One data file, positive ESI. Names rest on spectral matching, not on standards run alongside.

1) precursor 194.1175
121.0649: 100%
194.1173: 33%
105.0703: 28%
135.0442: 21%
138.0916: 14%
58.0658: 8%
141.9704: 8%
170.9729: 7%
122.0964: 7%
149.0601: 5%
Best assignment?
Ion C11H16NO2+, likely [M+H]+ of C11H15NO2; structure open. RT 2.7 min.
Chance of each structure for C11H15NO2 [M+H]+: 2-hydroxy-N-(2-phenylethyl)propanamide, CC(O)C(=O)NCCc1ccccc1: 14%; none of these: 86%
Fragment ions: 194.1173: precursor; 149.0601: C9H9O2+ (C2H7N lost); 138.0916: C8H12NO+ (C3H4O lost); 135.0442: C8H7O2+ (C3H9N lost); 122.0964: C8H12N+ (C3H4O2 lost); 121.0649: C8H9O+ (C3H7NO lost); 105.0703: C8H9+ (C3H7NO2 lost); 58.0658: C3H8N+

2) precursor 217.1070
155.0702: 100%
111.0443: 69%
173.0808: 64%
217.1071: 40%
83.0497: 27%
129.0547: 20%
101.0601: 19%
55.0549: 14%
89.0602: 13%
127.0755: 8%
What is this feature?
The ion is C10H17O5+. RT 2.5 min.
Fragment ions: 217.1071: precursor; 173.0808: C8H13O4+ (C2H4O lost); 155.0702: C8H11O3+ (C2H6O2 lost); 129.0547: C6H9O3+ (C4H8O2 lost); 127.0755: C7H11O2+ (C3H6O3 lost); 111.0443: C6H7O2+; 101.0601: C5H9O2+; 89.0602: C4H9O2+; 83.0497: C5H7O+; 55.0549: C4H7+

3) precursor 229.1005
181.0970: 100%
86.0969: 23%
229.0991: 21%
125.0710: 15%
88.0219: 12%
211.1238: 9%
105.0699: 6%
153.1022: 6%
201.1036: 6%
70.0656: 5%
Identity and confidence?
Ion C10H17N2O2S+, likely [M+H]+ of C10H16N2O2S; structure open. RT 2.7 min.
Chance of each structure for C10H16N2O2S [M+H]+: cyclo(methionylpropyl), CSCCC1NC(=O)C2CCCN2C1=O: 45%; none of these: 55%
Fragment ions: 229.0991: precursor; 181.0970: C9H13N2O2+ (CH4S lost); 153.1022: C8H13N2O+ (C2H4OS lost); 125.0710: C6H9N2O+; 105.0699: C8H9+; 88.0219: C3H6NS+; 86.0969: C5H12N+; 70.0656: C4H8N+

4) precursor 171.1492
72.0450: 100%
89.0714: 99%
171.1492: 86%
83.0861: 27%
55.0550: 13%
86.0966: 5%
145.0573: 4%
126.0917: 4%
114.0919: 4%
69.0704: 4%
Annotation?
Ion C9H19N2O+, likely [M+H]+ of C9H18N2O; structure open. RT 2.8 min.
Chance of each structure for C9H18N2O [M+H]+: 3-Cyclohexyl-1,1-dimethylurea, CN(C)C(=O)NC1CCCCC1: 38%; none of these: 62%
Fragment ions: 171.1492: precursor; 89.0714: C3H9N2O+ (C6H10 lost); 86.0966: C5H12N+ (C4H7NO lost); 83.0861: C6H11+ (C3H8N2O lost); 72.0450: C3H6NO+ (C6H13N lost); 55.0550: C4H7+

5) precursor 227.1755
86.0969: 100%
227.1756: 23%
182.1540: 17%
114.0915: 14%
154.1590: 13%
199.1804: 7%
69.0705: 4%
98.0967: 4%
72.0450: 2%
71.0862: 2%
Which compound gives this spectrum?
The ion is C12H23N2O2+. Class: Carboxylic acids and derivatives. RT 2.9 min.
Fragment ions: 227.1756: precursor; 199.1804: C11H23N2O+ (CO lost); 182.1540: C11H20NO+ (CH3NO lost); 154.1590: C10H20N+ (C2H3NO2 lost); 114.0915: C6H12NO+; 86.0969: C5H12N+; 69.0705: C5H9+

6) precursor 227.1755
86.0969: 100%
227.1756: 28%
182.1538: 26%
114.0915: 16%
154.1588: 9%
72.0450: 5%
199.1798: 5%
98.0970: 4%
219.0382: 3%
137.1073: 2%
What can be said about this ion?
The ion is C12H23N2O2+. RT 3.1 min.
Fragment ions: 227.1756: precursor; 199.1798: C11H23N2O+ (CO lost); 182.1538: C11H20NO+ (CH3NO lost); 154.1588: C10H20N+ (C2H3NO2 lost); 114.0915: C6H12NO+; 86.0969: C5H12N+; 72.0450: C3H6NO+

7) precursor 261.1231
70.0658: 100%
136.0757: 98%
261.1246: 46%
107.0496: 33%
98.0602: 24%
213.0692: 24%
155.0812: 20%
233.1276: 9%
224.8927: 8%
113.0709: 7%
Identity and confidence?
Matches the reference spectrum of cyclo(tyrosyl-prolyl). Formula C14H16N2O3, ion [M+H]+, structure O=C1C(Cc2ccc(O)cc2)N=C(O)C2CCCN12. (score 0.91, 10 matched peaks). RT 2.7 min.
Fragment ions: 261.1246: precursor; 155.0812: C7H11N2O2+; 136.0757: C8H10NO+ tyrosine immonium; 113.0709: C5H9N2O+; 107.0496: C7H7O+ hydroxybenzyl; 98.0602: C5H8NO+; 70.0658: C4H8N+ pyrrolinium (proline/pyrrolidine immonium)

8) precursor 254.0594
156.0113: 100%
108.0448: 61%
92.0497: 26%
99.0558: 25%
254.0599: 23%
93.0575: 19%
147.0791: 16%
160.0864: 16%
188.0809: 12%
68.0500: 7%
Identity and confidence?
Ion C10H12N3O3S+, likely [M+H]+ of C10H11N3O3S; structure open. Class: Benzene and substituted derivatives. RT 3.2 min.
Fragment ions: 254.0599: precursor; 160.0864: C9H10N3+ (CH2O3S lost); 156.0113: C6H6NO2S+ (C4H6N2O lost); 147.0791: C8H9N3+•; 108.0448: C6H6NO+; 99.0558: C4H7N2O+; 93.0575: C6H7N+•; 92.0497: C6H6N+; 68.0500: C4H6N+

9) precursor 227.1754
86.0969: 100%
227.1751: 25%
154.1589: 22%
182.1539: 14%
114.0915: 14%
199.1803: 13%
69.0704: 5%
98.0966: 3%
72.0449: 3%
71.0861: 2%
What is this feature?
The ion is C12H23N2O2+. Class: Carboxylic acids and derivatives. RT 3.2 min.
Fragment ions: 227.1751: precursor; 199.1803: C11H23N2O+ (CO lost); 182.1539: C11H20NO+ (CH3NO lost); 154.1589: C10H20N+ (C2H3NO2 lost); 114.0915: C6H12NO+; 86.0969: C5H12N+; 69.0704: C5H9+

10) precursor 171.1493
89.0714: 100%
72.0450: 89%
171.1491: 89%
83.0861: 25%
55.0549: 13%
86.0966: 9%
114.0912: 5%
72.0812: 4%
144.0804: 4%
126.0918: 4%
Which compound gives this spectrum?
Ion C9H19N2O+, likely [M+H]+ of C9H18N2O; structure open. RT 2.6 min.
Chance of each structure for C9H18N2O [M+H]+: 3-Cyclohexyl-1,1-dimethylurea, CN(C)C(=O)NC1CCCCC1: 38%; none of these: 62%
Fragment ions: 171.1491: precursor; 114.0912: C6H12NO+ (C3H7N lost); 89.0714: C3H9N2O+ (C6H10 lost); 86.0966: C5H12N+ (C4H7NO lost); 83.0861: C6H11+ (C3H8N2O lost); 72.0450: C3H6NO+ (C6H13N lost); 55.0549: C4H7+

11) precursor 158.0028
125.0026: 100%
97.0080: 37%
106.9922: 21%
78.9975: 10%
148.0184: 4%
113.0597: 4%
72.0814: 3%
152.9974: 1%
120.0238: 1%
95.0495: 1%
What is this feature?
Not annotated. RT 2.4 min.

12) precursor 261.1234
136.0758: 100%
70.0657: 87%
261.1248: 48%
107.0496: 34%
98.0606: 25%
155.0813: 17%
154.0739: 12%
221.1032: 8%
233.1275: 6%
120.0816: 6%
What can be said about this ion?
cyclo(tyrosyl-prolyl), C14H16N2O3, [M+H]+, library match (level 2). SMILES O=C1C(Cc2ccc(O)cc2)N=C(O)C2CCCN12. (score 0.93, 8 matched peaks). RT 2.9 min.
Fragment ions: 261.1248: precursor; 155.0813: C7H11N2O2+; 154.0739: C7H10N2O2+•; 136.0758: C8H10NO+ tyrosine immonium; 107.0496: C7H7O+ hydroxybenzyl; 98.0606: C5H8NO+; 70.0657: C4H8N+ pyrrolinium (proline/pyrrolidine immonium)

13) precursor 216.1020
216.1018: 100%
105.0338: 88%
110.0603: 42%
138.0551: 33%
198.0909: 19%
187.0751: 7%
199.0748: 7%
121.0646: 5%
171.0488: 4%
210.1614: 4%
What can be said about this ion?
Ion C13H14NO2+, likely [M+H]+ of C13H13NO2; structure open. RT 3.1 min.
Chance of each structure for C13H13NO2 [M+H]+: 5-phenacyl-2,3-dihydro-1H-pyridin-6-one, O=C1NCCC=C1CC(=O)c1ccccc1: 50%; 3-benzoyl-1-ethenylpyrrolidin-2-one, C=CN1CCC(C(=O)c2ccccc2)C1=O: 6%; none of these: 44%
Fragment ions: 216.1018: precursor; 199.0748: C13H11O2+ (NH3 lost); 198.0909: C13H12NO+ (H2O lost); 187.0751: C12H11O2+ (CH3N lost); 138.0551: C7H8NO2+ (C6H6 lost); 121.0646: C8H9O+ (C5H5NO lost); 110.0603: C6H8NO+; 105.0338: C7H5O+

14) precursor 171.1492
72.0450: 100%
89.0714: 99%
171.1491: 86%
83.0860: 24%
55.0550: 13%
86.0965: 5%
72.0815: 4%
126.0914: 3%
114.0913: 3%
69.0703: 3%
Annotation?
Ion C9H19N2O+, likely [M+H]+ of C9H18N2O; structure open. RT 3.2 min.
Chance of each structure for C9H18N2O [M+H]+: 3-Cyclohexyl-1,1-dimethylurea, CN(C)C(=O)NC1CCCCC1: 38%; none of these: 62%
Fragment ions: 171.1491: precursor; 89.0714: C3H9N2O+ (C6H10 lost); 86.0965: C5H12N+ (C4H7NO lost); 83.0860: C6H11+ (C3H8N2O lost); 72.0815: C4H10N+ (C5H9NO lost); 72.0450: C3H6NO+ (C6H13N lost); 55.0550: C4H7+

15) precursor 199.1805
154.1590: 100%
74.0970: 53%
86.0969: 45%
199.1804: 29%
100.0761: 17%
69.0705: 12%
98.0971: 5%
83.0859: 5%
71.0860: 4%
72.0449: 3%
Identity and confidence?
The ion is C11H23N2O+. May be an in-source fragment. RT 3.1 min.
Fragment ions: 199.1804: precursor; 154.1590: C10H20N+ (CH3NO lost); 100.0761: C5H10NO+ (C6H13N lost); 98.0971: C6H12N+; 86.0969: C5H12N+; 83.0859: C6H11+; 74.0970: C4H12N+; 71.0860: C5H11+; 69.0705: C5H9+

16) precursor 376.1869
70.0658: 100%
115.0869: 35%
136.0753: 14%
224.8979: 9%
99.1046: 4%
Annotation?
Ion C19H26N3O5+, likely [M+H]+ of C19H25N3O5; structure open. RT 3.0 min.
Chance of each structure for C19H25N3O5 [M+H]+: CC(C)C(=O)C(=O)NC(Cc1ccc(O)cc1)C(=O)N1CCCC1C(N)=O (in silico): 14%; none of these: 86%
Fragment ions: 136.0753: C8H10NO+; 115.0869: C5H11N2O+; 70.0658: C4H8N+

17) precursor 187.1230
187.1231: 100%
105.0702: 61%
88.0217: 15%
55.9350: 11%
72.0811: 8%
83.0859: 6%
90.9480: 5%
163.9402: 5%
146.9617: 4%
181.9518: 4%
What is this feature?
Ion C12H15N2+, likely [M+H]+ of C12H14N2; structure open. RT 2.4 min.
Fragment ions: 187.1231: precursor; 105.0702: C8H9+ (C4H6N2 lost); 83.0859: C6H11+; 72.0811: C4H10N+

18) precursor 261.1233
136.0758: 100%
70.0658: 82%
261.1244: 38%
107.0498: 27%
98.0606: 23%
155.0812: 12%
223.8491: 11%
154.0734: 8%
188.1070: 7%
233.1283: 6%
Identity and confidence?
[M+H]+, C14H16N2O3, c1(CC2N=C(O)C3CCCN3C2=O)ccc(O)cc1, cyclo(tyrosyl-prolyl) [level 2]. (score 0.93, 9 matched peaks). RT 3.1 min.
Fragment ions: 261.1244: precursor; 233.1283: C13H17N2O2+ (CO lost); 188.1070: C12H14NO+ (C2H3NO2 lost); 155.0812: C7H11N2O2+; 136.0758: C8H10NO+ tyrosine immonium; 107.0498: C7H7O+ hydroxybenzyl; 98.0606: C5H8NO+; 70.0658: C4H8N+ pyrrolinium (proline/pyrrolidine immonium)

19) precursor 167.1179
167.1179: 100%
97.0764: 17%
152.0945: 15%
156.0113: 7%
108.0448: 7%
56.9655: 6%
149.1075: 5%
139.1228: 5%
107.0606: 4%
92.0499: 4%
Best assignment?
The ion is C9H15N2O+. RT 2.8 min.
Fragment ions: 167.1179: precursor; 152.0945: C8H12N2O+•; 149.1075: C9H13N2+ (H2O lost); 139.1228: C8H15N2+ (CO lost); 108.0448: C6H6NO+ (C3H9N lost); 107.0606: C6H7N2+ (C3H8O lost); 97.0764: C5H9N2+ (C4H6O lost); 92.0499: C6H6N+ (C3H9NO lost)

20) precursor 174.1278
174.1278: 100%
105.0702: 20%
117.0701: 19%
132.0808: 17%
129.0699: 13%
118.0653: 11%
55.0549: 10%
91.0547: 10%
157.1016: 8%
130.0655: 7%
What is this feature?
The ion is C12H16N+. RT 3.0 min.
Fragment ions: 174.1278: precursor; 157.1016: C12H13+ (NH3 lost); 132.0808: C9H10N+ (C3H6 lost); 130.0655: C9H8N+ (C3H8 lost); 129.0699: C10H9+ (C2H7N lost); 118.0653: C8H8N+ (C4H8 lost); 117.0701: C9H9+ (C3H7N lost); 105.0702: C8H9+ (C4H7N lost); 91.0547: C7H7+ (C5H9N lost); 55.0549: C4H7+

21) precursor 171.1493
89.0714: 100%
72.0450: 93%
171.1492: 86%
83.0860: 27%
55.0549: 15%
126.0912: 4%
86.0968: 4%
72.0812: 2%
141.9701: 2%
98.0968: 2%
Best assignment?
Ion C9H19N2O+, likely [M+H]+ of C9H18N2O; structure open. RT 3.0 min.
Chance of each structure for C9H18N2O [M+H]+: 3-Cyclohexyl-1,1-dimethylurea, CN(C)C(=O)NC1CCCCC1: 38%; none of these: 62%
Fragment ions: 171.1492: precursor; 126.0912: C7H12NO+ (C2H7N lost); 89.0714: C3H9N2O+ (C6H10 lost); 83.0860: C6H11+ (C3H8N2O lost); 72.0450: C3H6NO+ (C6H13N lost); 55.0549: C4H7+

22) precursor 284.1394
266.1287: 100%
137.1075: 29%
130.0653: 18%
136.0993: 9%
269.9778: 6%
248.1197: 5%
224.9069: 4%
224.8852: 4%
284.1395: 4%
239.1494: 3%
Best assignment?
Ion C16H18N3O2+, likely [M+H]+ of C16H17N3O2; structure open. RT 3.0 min.
Chance of each structure for C16H17N3O2 [M+H]+: cyclo(L-Trp-L-Pro), O=C1NC(Cc2c[nH]c3ccccc23)C(=O)N2CCCC12: 49%; Cc1nc(C)c(CC2(O)C(=O)Nc3ccccc32)nc1C (in silico): 3%; none of these: 48%
Fragment ions: 284.1395: precursor; 266.1287: C16H16N3O+ (H2O lost); 137.1075: C8H13N2+; 130.0653: C9H8N+

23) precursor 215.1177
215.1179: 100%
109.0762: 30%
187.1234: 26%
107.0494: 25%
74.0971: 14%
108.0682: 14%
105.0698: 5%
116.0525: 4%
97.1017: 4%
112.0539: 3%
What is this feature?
Ion C13H15N2O+, likely [M+H]+ of C13H14N2O; structure open. RT 3.2 min.
Chance of each structure for C13H14N2O [M+H]+: 2-[(4-aminoanilino)methyl]phenol, Nc1ccc(NCc2ccccc2O)cc1: 21%; 4-[(4-aminoanilino)methyl]phenol, Nc1ccc(NCc2ccc(O)cc2)cc1: 4%; none of these: 75%
Fragment ions: 215.1179: precursor; 187.1234: C12H15N2+ (CO lost); 109.0762: C6H9N2+; 108.0682: C6H8N2+•; 107.0494: C7H7O+; 105.0698: C8H9+

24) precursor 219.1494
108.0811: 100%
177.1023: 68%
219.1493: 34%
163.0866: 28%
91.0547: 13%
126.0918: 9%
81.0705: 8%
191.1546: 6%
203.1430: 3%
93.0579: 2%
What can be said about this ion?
The ion is C13H19N2O+. RT 3.1 min.
Fragment ions: 219.1493: precursor; 191.1546: C12H19N2+ (CO lost); 177.1023: C10H13N2O+ (C3H6 lost); 163.0866: C9H11N2O+ (C4H8 lost); 126.0918: C7H12NO+ (C6H7N lost); 108.0811: C7H10N+; 91.0547: C7H7+; 81.0705: C6H9+

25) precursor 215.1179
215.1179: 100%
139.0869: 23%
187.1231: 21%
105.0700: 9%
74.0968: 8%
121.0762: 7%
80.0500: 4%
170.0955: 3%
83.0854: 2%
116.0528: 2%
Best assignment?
Ion C13H15N2O+, likely [M+H]+ of C13H14N2O; structure open. RT 3.1 min.
Chance of each structure for C13H14N2O [M+H]+: 4-[(5,6-dimethylpyrazin-2-yl)methyl]phenol, Cc1ncc(Cc2ccc(O)cc2)nc1C: 15%; Cc1cnc(C)c(Cc2ccc(O)cc2)n1 (in silico): 4%; none of these: 81%
Fragment ions: 215.1179: precursor; 187.1231: C12H15N2+ (CO lost); 139.0869: C7H11N2O+ (C6H4 lost); 121.0762: C7H9N2+ (C6H6O lost); 105.0700: C8H9+; 83.0854: C6H11+; 80.0500: C5H6N+

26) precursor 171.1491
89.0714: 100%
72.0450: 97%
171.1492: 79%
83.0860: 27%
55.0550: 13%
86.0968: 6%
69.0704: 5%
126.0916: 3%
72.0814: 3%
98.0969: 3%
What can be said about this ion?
Ion C9H19N2O+, likely [M+H]+ of C9H18N2O; structure open. RT 2.9 min.
Chance of each structure for C9H18N2O [M+H]+: 3-Cyclohexyl-1,1-dimethylurea, CN(C)C(=O)NC1CCCCC1: 38%; none of these: 62%
Fragment ions: 171.1492: precursor; 89.0714: C3H9N2O+ (C6H10 lost); 86.0968: C5H12N+ (C4H7NO lost); 83.0860: C6H11+ (C3H8N2O lost); 72.0450: C3H6NO+ (C6H13N lost); 69.0704: C5H9+; 55.0550: C4H7+

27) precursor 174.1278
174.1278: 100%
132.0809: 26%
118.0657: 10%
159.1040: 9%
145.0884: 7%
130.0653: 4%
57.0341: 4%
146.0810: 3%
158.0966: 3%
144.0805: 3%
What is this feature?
C12H15N, seen as [M+H]+. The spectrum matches 2,2,4-Trimethyl-1,2-dihydroquinoline, CC1=CC(C)(C)Nc2ccccc21 (MSI level 2). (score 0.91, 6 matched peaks). RT 2.7 min.
Fragment ions: 174.1278: precursor; 159.1040: C11H13N+•; 158.0966: C11H12N+ (CH4 lost); 145.0884: C10H11N+•; 144.0805: C10H10N+ (C2H6 lost); 132.0809: C9H10N+ (C3H6 lost); 118.0657: C8H8N+ (C4H8 lost)

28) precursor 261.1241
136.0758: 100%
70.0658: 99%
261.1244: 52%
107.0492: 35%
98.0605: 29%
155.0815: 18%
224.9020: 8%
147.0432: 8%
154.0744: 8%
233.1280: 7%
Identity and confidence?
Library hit: cyclo(tyrosyl-prolyl); C14H16N2O3; [M+H]+; O=C1C(Cc2ccc(O)cc2)N=C(O)C2CCCN12. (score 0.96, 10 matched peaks). RT 2.9 min.
Fragment ions: 261.1244: precursor; 233.1280: C13H17N2O2+ (CO lost); 155.0815: C7H11N2O2+; 136.0758: C8H10NO+ tyrosine immonium; 107.0492: C7H7O+ hydroxybenzyl; 98.0605: C5H8NO+; 70.0658: C4H8N+ pyrrolinium (proline/pyrrolidine immonium)

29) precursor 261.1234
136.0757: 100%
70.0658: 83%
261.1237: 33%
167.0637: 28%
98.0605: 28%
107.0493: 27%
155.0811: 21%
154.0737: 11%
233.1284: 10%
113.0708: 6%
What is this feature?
Putatively cyclo(tyrosyl-prolyl) (C14H16N2O3, [M+H]+): c1cc(CC2N=C(O)C3CCCN3C2=O)ccc1O. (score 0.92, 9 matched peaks). RT 2.6 min.
Fragment ions: 261.1237: precursor; 233.1284: C13H17N2O2+ (CO lost); 155.0811: C7H11N2O2+; 154.0737: C7H10N2O2+•; 136.0757: C8H10NO+ tyrosine immonium; 113.0708: C5H9N2O+; 107.0493: C7H7O+ hydroxybenzyl; 98.0605: C5H8NO+; 70.0658: C4H8N+ pyrrolinium (proline/pyrrolidine immonium)

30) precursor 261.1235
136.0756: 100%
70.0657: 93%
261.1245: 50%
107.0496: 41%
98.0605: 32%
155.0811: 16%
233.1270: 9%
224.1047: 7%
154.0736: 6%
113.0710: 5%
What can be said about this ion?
Neutral formula C14H16N2O3 ([M+H]+); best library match cyclo(tyrosyl-prolyl), SMILES O=C1C(Cc2ccc(O)cc2)N=C(O)C2CCCN12. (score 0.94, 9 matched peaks). RT 2.5 min.
Fragment ions: 261.1245: precursor; 155.0811: C7H11N2O2+; 136.0756: C8H10NO+ tyrosine immonium; 113.0710: C5H9N2O+; 107.0496: C7H7O+ hydroxybenzyl; 98.0605: C5H8NO+; 70.0657: C4H8N+ pyrrolinium (proline/pyrrolidine immonium)

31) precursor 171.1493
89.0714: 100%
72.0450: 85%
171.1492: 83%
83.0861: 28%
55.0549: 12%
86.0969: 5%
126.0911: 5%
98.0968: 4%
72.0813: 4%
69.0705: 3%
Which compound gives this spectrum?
Ion C9H19N2O+, likely [M+H]+ of C9H18N2O; structure open. RT 3.1 min.
Chance of each structure for C9H18N2O [M+H]+: 3-Cyclohexyl-1,1-dimethylurea, CN(C)C(=O)NC1CCCCC1: 38%; none of these: 62%
Fragment ions: 171.1492: precursor; 126.0911: C7H12NO+ (C2H7N lost); 98.0968: C6H12N+ (C3H7NO lost); 89.0714: C3H9N2O+ (C6H10 lost); 86.0969: C5H12N+ (C4H7NO lost); 83.0861: C6H11+ (C3H8N2O lost); 72.0450: C3H6NO+ (C6H13N lost); 55.0549: C4H7+

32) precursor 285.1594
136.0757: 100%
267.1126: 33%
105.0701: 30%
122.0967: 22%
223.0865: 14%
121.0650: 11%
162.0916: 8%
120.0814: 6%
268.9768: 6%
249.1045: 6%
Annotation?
Ion C17H21N2O2+, likely [M+H]+ of C17H20N2O2; structure open. RT 2.7 min.
Chance of each structure for C17H20N2O2 [M+H]+: 2-amino-3-(4-hydroxyphenyl)-N-(2-phenylethyl)propanamide, NC(Cc1ccc(O)cc1)C(=O)NCCc1ccccc1 (in silico): 22%; none of these: 78%
Fragment ions: 223.0865: C14H11N2O+ (C3H10O lost); 162.0916: C10H12NO+; 136.0757: C8H10NO+; 122.0967: C8H12N+; 121.0650: C8H9O+; 120.0814: C8H10N+; 105.0701: C8H9+

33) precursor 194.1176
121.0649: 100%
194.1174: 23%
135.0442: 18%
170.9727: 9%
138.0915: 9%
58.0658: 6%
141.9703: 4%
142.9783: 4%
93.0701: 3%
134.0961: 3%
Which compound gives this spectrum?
The ion is C11H16NO2+. RT 2.5 min.
Fragment ions: 194.1174: precursor; 138.0915: C8H12NO+ (C3H4O lost); 135.0442: C8H7O2+ (C3H9N lost); 121.0649: C8H9O+ (C3H7NO lost); 58.0658: C3H8N+

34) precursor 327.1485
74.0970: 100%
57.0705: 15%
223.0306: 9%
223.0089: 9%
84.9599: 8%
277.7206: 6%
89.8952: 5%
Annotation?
Not annotated. RT 3.0 min.

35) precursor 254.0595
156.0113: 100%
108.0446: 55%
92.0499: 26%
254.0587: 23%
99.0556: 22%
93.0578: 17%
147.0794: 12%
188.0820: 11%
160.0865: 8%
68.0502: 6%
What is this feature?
Ion C10H12N3O3S+, likely [M+H]+ of C10H11N3O3S; structure open. RT 3.2 min.
Fragment ions: 254.0587: precursor; 188.0820: C10H10N3O+ (H2O2S lost); 160.0865: C9H10N3+ (CH2O3S lost); 156.0113: C6H6NO2S+ (C4H6N2O lost); 147.0794: C8H9N3+•; 108.0446: C6H6NO+; 99.0556: C4H7N2O+; 93.0578: C6H7N+•; 92.0499: C6H6N+; 68.0502: C4H6N+

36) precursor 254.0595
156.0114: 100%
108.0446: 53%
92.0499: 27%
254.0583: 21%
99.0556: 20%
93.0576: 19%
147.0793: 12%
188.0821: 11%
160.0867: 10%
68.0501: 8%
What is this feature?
Ion C10H12N3O3S+, likely [M+H]+ of C10H11N3O3S; structure open. RT 3.1 min.
Fragment ions: 254.0583: precursor; 188.0821: C10H10N3O+ (H2O2S lost); 160.0867: C9H10N3+ (CH2O3S lost); 156.0114: C6H6NO2S+ (C4H6N2O lost); 147.0793: C8H9N3+•; 108.0446: C6H6NO+; 99.0556: C4H7N2O+; 93.0576: C6H7N+•; 92.0499: C6H6N+; 68.0501: C4H6N+

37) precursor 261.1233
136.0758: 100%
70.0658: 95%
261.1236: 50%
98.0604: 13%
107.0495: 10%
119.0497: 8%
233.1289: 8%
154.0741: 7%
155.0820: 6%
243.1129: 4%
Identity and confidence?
C14H16N2O3, seen as [M+H]+. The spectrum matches cyclo(tyrosyl-prolyl), O=C1C(Cc2ccc(O)cc2)N=C(O)C2CCCN12 (MSI level 2). RT 2.5 min.
Fragment ions: 261.1236: precursor; 233.1289: C13H17N2O2+ (CO lost); 155.0820: C7H11N2O2+; 136.0758: C8H10NO+ tyrosine immonium; 119.0497: C8H7O+; 107.0495: C7H7O+ hydroxybenzyl; 98.0604: C5H8NO+; 70.0658: C4H8N+ pyrrolinium (proline/pyrrolidine immonium)

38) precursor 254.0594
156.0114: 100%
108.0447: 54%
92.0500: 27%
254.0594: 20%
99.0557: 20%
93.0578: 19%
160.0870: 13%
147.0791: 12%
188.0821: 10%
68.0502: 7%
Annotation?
Ion C10H12N3O3S+, likely [M+H]+ of C10H11N3O3S; structure open. RT 2.9 min.
Fragment ions: 254.0594: precursor; 188.0821: C10H10N3O+ (H2O2S lost); 160.0870: C9H10N3+ (CH2O3S lost); 156.0114: C6H6NO2S+ (C4H6N2O lost); 147.0791: C8H9N3+•; 108.0447: C6H6NO+; 99.0557: C4H7N2O+; 93.0578: C6H7N+•; 92.0500: C6H6N+; 68.0502: C4H6N+

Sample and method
Species: Bacillus subtilis
Acquired on: Q Exactive HF
Study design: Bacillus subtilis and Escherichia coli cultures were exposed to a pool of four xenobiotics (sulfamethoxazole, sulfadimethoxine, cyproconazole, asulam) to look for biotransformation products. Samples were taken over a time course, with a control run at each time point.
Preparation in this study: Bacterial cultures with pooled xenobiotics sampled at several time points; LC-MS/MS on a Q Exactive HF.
Time: time point 9
Method: Q Exactive HF
Project: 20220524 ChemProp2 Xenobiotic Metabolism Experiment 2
